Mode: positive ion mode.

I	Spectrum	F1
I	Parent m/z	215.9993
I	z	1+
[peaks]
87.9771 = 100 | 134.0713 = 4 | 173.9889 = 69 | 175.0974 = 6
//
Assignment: Not annotated. Retention 12.2 min.

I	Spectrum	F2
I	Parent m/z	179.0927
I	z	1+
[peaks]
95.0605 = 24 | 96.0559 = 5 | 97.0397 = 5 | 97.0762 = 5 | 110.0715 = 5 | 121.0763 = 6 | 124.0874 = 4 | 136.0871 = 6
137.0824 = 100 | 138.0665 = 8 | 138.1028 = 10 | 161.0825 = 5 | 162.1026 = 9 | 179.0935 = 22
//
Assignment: Composition C8H11N4O+; not identified further. Retention 12.6 min.
Annotated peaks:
95.0605 C5H7N2+ loss of C3H4N2O
96.0559 C4H6N3+ loss of C4H5NO
97.0397 C4H5N2O+ loss of C4H6N2
97.0762 C5H9N2+ loss of C3H2N2O
110.0715 C5H8N3+ loss of C3H3NO
121.0763 C7H9N2+ loss of CH2N2O
124.0874 C6H10N3+ loss of C2HNO
136.0871 C7H10N3+ loss of HNCO
137.0824 C6H9N4+ loss of C2H2O
138.0665 C6H8N3O+ loss of C2H3N
161.0825 C8H9N4+ loss of H2O
179.0935 C8H11N4O+ (precursor)

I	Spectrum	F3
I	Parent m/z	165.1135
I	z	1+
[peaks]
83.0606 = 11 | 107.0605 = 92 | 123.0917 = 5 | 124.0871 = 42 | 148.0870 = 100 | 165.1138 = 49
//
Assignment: Composition C8H13N4+; not identified further. Retention 13.1 min.
Annotated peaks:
83.0606 C4H7N2+ loss of C4H6N2
107.0605 C6H7N2+ loss of C2H6N2
123.0917 C7H11N2+ loss of CH2N2
124.0871 C6H10N3+ loss of C2H3N
148.0870 C8H10N3+ loss of NH3
165.1138 C8H13N4+ (precursor)

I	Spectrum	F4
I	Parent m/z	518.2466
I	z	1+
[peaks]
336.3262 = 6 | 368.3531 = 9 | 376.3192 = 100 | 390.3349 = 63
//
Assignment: Not annotated. Retention 12.2 min.

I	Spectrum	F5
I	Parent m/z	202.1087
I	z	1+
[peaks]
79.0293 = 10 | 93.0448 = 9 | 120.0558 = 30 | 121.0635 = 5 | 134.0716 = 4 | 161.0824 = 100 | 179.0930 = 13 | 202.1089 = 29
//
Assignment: Composition C10H12N5+; not identified further. Retention 12.2 min.
Annotated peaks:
79.0293 C4H3N2+ loss of C6H9N3
93.0448 C5H5N2+ loss of C5H7N3
120.0558 C6H6N3+ loss of C4H6N2
134.0716 C7H8N3+ loss of C3H4N2
161.0824 C8H9N4+ loss of C2H3N
202.1089 C10H12N5+ (precursor)

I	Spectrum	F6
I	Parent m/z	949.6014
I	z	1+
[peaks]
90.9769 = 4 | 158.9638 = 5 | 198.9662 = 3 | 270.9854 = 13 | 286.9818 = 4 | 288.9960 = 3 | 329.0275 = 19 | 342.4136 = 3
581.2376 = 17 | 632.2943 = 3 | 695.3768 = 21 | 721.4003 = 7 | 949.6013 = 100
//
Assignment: Not annotated. Retention 13.1 min.

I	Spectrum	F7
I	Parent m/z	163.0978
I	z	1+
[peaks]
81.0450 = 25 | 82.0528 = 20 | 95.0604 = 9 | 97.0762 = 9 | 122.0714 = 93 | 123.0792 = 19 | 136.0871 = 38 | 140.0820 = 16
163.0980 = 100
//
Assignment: Composition C8H11N4+; not identified further. Retention 12.1 min.
Annotated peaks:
81.0450 C4H5N2+ loss of C4H6N2
95.0604 C5H7N2+ loss of C3H4N2
97.0762 C5H9N2+ loss of C3H2N2
122.0714 C6H8N3+ loss of C2H3N
123.0792 C6H9N3+•
136.0871 C7H10N3+ loss of HCN
163.0980 C8H11N4+ (precursor)

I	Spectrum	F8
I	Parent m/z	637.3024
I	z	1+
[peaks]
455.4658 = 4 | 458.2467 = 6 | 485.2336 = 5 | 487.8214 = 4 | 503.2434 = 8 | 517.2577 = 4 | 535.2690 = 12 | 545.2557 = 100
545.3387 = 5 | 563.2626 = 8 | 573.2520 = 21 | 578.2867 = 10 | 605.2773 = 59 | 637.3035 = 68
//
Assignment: Ion C37H41N4O6+, likely [M+H]+ of C37H40N4O6; structure open. Class: Tetrapyrroles and derivatives. Retention 11.9 min.
Annotated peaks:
535.2690 C30H37N3O6+•
545.2557 C34H33N4O3+ loss of C3H8O3
605.2773 C36H37N4O5+ loss of CH4O
637.3035 C37H41N4O6+ (precursor)
Chance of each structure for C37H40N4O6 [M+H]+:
0.26 C=Cc1c(C)c2cc3nc(c(CC(=O)OC)c4nc(cc5[nH]c(cc1[nH]2)c(C)c5CC)C(C)=C4C(=O)OC)C(=CCC(=O)OC)C3C
0.03 C=Cc1c(C)c2cc3nc(c(CCC(=O)OC)c4nc(cc5[nH]c(cc1[nH]2)c(C)c5CC)C(C)=C4C(=O)OC)C(CCC(=O)O)=C3C
0.71 other

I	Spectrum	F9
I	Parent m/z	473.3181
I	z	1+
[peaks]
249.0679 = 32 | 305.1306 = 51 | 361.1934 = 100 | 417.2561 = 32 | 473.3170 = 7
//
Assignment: Ion C29H46O3P+, likely [M+H]+ of C29H45O3P; structure open. Retention 11.9 min.
Annotated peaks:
249.0679 C13H14O3P+
305.1306 C17H22O3P+ loss of C12H24
361.1934 C21H30O3P+ loss of C8H16
417.2561 C25H38O3P+ loss of C4H8
473.3170 C29H46O3P+ (precursor)
Chance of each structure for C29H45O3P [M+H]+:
0.25 CC(C)(C)c1ccc(OP(C)(=O)Oc2ccc(C(C)(C)C)cc2C(C)(C)C)c(C(C)(C)C)c1
0.14 bis(2,4-ditert-butylphenyl) methyl phosphite, COP(Oc1ccc(C(C)(C)C)cc1C(C)(C)C)Oc1ccc(C(C)(C)C)cc1C(C)(C)C
0.11 Cc1cc(C(C)(C)C)c(OP(O)Oc2ccc(C(C)(C)C)cc2C(C)(C)C)c(C(C)(C)C)c1
0.50 other

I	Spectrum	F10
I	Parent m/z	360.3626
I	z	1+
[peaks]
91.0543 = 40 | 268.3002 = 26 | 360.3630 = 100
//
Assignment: Composition C25H46N+; not identified further. Retention 12.4 min.
Annotated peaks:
91.0543 C7H7+
268.3002 C18H38N+ loss of C7H8
360.3630 C25H46N+ (precursor)

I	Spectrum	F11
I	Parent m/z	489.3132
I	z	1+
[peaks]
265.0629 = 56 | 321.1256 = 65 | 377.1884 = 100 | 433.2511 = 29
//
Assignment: Ion C29H46O4P+, likely [M+H]+ of C29H45O4P; structure open. Class: Organic phosphoric acids and derivatives. Retention 12.0 min.
Annotated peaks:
265.0629 C13H14O4P+
321.1256 C17H22O4P+ loss of C12H24
377.1884 C21H30O4P+ loss of C8H16
433.2511 C25H38O4P+ loss of C4H8
Chance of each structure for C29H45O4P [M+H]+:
0.30 bis(2,4-ditert-butylphenyl) methyl phosphate, COP(=O)(Oc1ccc(C(C)(C)C)cc1C(C)(C)C)Oc1ccc(C(C)(C)C)cc1C(C)(C)C
0.08 Cc1cc(C(C)(C)C)c(OP(=O)(O)Oc2ccc(C(C)(C)C)cc2C(C)(C)C)c(C(C)(C)C)c1 (in silico)
0.62 other

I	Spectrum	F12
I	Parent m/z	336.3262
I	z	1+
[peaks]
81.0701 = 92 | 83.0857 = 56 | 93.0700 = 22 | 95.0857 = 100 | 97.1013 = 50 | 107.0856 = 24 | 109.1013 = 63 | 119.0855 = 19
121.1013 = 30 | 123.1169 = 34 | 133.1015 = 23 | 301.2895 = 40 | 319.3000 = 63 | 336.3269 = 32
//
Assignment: Ion C22H42NO+, likely [M+H]+ of C22H41NO; structure open. Retention 12.2 min.
Annotated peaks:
81.0701 C6H9+
83.0857 C6H11+
93.0700 C7H9+
95.0857 C7H11+
97.1013 C7H13+
107.0856 C8H11+
109.1013 C8H13+
119.0855 C9H11+
121.1013 C9H13+
123.1169 C9H15+
133.1015 C10H13+
301.2895 C22H37+ loss of H2O + NH3
319.3000 C22H39O+ loss of NH3
336.3269 C22H42NO+ (precursor)

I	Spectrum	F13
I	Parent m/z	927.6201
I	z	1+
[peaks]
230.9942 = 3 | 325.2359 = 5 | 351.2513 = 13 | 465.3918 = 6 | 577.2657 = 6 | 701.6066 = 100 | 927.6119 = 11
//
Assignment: Not annotated. Retention 13.1 min.

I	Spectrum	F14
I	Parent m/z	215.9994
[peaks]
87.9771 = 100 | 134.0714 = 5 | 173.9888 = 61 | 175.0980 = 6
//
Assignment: Not annotated. Retention 12.4 min.

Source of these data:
Source given for the study: environmental samples
Instrument: Q Exactive
Sample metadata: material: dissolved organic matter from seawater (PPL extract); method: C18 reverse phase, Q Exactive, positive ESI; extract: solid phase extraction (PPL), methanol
Title: Lab ETNP 2017 and 2018
